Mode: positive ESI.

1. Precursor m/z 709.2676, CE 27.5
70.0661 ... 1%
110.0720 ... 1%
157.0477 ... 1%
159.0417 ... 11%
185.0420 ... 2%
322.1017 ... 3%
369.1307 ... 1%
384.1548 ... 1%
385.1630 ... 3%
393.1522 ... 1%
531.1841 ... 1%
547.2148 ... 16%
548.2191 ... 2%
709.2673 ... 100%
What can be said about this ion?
Ion C32H46NaO16+, likely [M+Na]+ of C32H46O16; structure open. Class: Lignan glycosides.
Structure candidates for C32H46O16 [M+Na]+, most likely first: COc1cc(CC(CO)C(CO)Cc2ccc(OC3OC(CO)C(O)C(O)C3O)c(OC)c2)ccc1OC1OC(CO)C(O)C(O)C1O (in silico) (16%); Secoisolariciresinol diglucoside, COc1cc(CC(COC2OC(CO)C(O)C(O)C2O)C(COC2OC(CO)C(O)C(O)C2O)Cc2ccc(O)c(OC)c2)ccc1O (5%); other (79%)

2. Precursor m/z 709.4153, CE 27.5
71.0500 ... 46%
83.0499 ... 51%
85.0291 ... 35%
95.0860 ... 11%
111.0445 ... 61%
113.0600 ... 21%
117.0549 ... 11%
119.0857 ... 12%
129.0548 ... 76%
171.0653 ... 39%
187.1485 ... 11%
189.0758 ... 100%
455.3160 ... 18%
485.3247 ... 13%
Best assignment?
Peaks explained: 189.0758 C8H13O5+, 129.0548 C6H9O3+, 111.0445 C6H7O2+, 83.0499 C5H7O+. Ion C38H61O12+, likely [M+H]+ of C38H60O12; structure open.

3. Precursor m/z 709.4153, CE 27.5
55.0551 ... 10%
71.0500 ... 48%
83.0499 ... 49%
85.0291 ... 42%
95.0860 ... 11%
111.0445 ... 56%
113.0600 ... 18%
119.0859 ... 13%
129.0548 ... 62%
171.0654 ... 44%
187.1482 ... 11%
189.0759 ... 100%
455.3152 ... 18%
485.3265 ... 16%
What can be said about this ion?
Assigned ions: 189.0759 C8H13O5+, 129.0548 C6H9O3+, 111.0445 C6H7O2+. Ion C38H61O12+, likely [M+H]+ of C38H60O12; structure open.

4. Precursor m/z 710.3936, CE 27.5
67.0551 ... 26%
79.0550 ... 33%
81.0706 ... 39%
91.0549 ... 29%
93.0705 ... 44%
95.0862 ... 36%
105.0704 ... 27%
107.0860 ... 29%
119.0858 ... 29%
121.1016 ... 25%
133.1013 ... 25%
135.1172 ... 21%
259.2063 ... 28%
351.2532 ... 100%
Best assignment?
Fragment formulas: 351.2532 C21H35O4+, 93.0705 C7H9+. Ion C33H60NO15+, likely [M+NH4]+ of C33H56O15; structure open.

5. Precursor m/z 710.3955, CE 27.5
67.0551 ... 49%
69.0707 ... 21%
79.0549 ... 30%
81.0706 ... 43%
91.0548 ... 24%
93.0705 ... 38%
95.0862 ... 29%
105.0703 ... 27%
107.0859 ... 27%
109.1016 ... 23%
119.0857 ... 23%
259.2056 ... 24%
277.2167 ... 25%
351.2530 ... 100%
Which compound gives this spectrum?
Peaks explained: 351.2530 C21H35O4+, 95.0862 C7H11+, 93.0705 C7H9+, 81.0706 C6H9+, 79.0549 C6H7+, 67.0551 C5H7+. Ion C33H60NO15+, likely [M+NH4]+ of C33H56O15; structure open.

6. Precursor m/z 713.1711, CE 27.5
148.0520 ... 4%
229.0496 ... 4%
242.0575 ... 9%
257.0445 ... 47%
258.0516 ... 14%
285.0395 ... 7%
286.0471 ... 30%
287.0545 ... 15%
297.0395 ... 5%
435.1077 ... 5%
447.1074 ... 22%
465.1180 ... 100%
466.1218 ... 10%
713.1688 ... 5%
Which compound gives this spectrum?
No annotation.

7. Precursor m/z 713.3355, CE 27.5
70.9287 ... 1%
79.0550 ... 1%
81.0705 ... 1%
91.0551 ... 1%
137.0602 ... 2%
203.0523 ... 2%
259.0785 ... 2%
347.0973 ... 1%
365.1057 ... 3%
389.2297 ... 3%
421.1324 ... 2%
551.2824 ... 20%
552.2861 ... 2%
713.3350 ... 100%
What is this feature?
Peaks explained: 551.2824 C27H44NaO10+, 389.2297 C21H34NaO5+, 365.1057 C12H22NaO11+, 203.0523 C6H12NaO6+. Ion C33H54NaO15+, likely [M+Na]+ of C33H54O15; structure open.

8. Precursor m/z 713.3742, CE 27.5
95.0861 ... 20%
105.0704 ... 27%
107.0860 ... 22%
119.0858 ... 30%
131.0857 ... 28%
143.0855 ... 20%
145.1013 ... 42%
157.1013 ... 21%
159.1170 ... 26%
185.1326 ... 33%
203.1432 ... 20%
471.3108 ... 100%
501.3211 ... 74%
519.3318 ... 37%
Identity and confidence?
Main product ions: 501.3211 C30H45O6+, 471.3108 C29H43O5+, 145.1013 C11H13+. Ion C36H57O14+, likely [M+H]+ of C36H56O14; structure open.

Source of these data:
Source given for the study: Platycodon grandiflorus
MS platform: Q Exactive
Dataset: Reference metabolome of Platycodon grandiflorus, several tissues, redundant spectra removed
